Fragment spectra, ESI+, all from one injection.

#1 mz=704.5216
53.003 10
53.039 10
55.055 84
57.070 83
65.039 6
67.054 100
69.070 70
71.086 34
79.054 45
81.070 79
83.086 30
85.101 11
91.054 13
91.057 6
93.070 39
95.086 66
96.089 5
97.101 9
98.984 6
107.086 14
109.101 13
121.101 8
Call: Composition C38H75NO8P+; not identified further. Class: Glycerophospholipids. (p = 1.00). Eluted at 3.6 min.

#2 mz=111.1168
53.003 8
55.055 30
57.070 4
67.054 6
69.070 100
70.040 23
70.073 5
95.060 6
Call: Fragment formulas: 69.070 C5H9+, 67.054 C5H7+, 57.070 C4H9+, 55.055 C4H7+. Composition C8H15+; not identified further. (p = 1.00). Eluted at 3.6 min.

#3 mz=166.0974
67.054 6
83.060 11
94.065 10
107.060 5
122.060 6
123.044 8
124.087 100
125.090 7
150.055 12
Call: C8H12N3O+; most likely C8H11N3O as [M+H]+. No structure assigned. (p = 1.00). Eluted at 3.7 min.

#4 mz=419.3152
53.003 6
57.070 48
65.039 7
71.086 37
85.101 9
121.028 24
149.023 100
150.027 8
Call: Peaks explained: 149.023 C8H5O3+, 121.028 C7H5O2+, 71.086 C5H11+, 57.070 C4H9+. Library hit: Diisononyl phthalate; C26H42O4; [M+H]+; CC(C)CCCCCCOC(=O)c1ccccc1C(=O)OCCCCCCC(C)C. Stereochemistry is not determined. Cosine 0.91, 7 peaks. Eluted at 3.5 min.

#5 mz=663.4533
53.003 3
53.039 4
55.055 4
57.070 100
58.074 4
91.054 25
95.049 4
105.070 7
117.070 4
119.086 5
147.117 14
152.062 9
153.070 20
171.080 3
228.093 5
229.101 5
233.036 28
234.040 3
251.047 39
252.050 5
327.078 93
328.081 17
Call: Peaks explained: 327.078 C18H16O4P+, 251.047 C12H12O4P+, 57.070 C4H9+. Composition C42H64O4P+; not identified further. Class: Organic phosphoric acids and derivatives. (p = 0.98). Eluted at 3.5 min.

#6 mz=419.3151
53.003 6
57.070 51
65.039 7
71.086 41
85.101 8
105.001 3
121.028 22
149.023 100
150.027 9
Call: Neutral formula C26H42O4 ([M+H]+); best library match Diisononyl phthalate, SMILES CC(C)CCCCCCOC(=O)c1ccccc1C(=O)OCCCCCCC(C)C. Isomers are not excluded. Class: Benzenoids > Benzene and substituted derivatives. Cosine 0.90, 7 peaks. Eluted at 3.7 min.

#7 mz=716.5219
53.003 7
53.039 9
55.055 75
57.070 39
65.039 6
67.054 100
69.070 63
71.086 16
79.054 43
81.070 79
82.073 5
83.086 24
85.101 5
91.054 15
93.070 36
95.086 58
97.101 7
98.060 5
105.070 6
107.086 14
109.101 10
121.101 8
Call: Composition C39H75NO8P+; not identified further. Class: Glycerophospholipids. (p = 0.97). Eluted at 3.6 min.

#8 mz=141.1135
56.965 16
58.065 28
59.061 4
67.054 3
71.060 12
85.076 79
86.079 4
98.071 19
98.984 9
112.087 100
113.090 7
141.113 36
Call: Fragment formulas: 112.087 C5H10N3+, 98.071 C4H8N3+, 85.076 C4H9N2+, 71.060 C3H7N2+, 58.065 C3H8N+. Level 3: C6H12N4 | [M+H]+ | Methenamine or isomer | C1N2CN3CN1CN(C2)C3. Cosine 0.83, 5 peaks. Eluted at 3.5 min.

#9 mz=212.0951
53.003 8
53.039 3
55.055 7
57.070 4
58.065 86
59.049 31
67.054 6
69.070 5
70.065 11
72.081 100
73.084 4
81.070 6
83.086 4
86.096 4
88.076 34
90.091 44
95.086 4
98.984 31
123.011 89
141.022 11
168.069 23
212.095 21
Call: Composition C7H18NO4S+; not identified further. (p = 1.00). Eluted at 3.7 min.
Candidates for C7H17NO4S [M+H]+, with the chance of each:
C[N+](C)(CCO)CCCS(=O)(=O)[O-] (0.30)
other (0.70)

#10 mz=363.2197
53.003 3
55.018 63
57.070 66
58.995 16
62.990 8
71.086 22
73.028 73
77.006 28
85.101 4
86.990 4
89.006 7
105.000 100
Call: Fragment formulas: 105.000 C3H5O2S+, 77.006 C2H5OS+, 73.028 C3H5O2+, 71.086 C5H11+, 57.070 C4H9+, 55.018 C3H3O+. Best formula C18H34O5S as [M+H]+; not identified further. Eluted at 3.6 min.

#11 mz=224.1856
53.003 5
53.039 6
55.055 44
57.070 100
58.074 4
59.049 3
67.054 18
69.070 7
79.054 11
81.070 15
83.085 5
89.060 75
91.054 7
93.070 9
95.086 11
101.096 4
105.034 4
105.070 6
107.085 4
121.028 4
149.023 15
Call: C10H22O4, seen as [M+NH4]+; assigned to Triethylene glycol monobutyl ether, CCCCOCCOCCOCCO. Class: Organooxygen compounds. (p = 0.96). Eluted at 3.7 min.
Candidates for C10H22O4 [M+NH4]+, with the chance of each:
Triethylene glycol monobutyl ether, CCCCOCCOCCOCCO (0.96)
other (0.04)

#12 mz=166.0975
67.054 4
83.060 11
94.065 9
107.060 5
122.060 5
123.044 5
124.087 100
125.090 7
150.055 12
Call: C8H12N3O+; most likely C8H11N3O as [M+H]+. No structure assigned. (p = 1.00). Eluted at 3.5 min.

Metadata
Organism or sample type: Escherichia coli
MS platform: Exactive (Thermo Scientific)
Preparation in this study: Extraction with chloroform:methanol:water (1:3:1) for HILIC (ZIC-pHILIC) or 2:1 chloroform:methanol for lipids (C30 reverse phase); UltiMate 3000 RSLC coupled to Exactive Orbitrap.
Project: MetaboLights MTBLS464 - GNPS Untargeted Metabolomics To Ascertain Antibiotic Modes of Action
Tags: Escherichia coli
Repository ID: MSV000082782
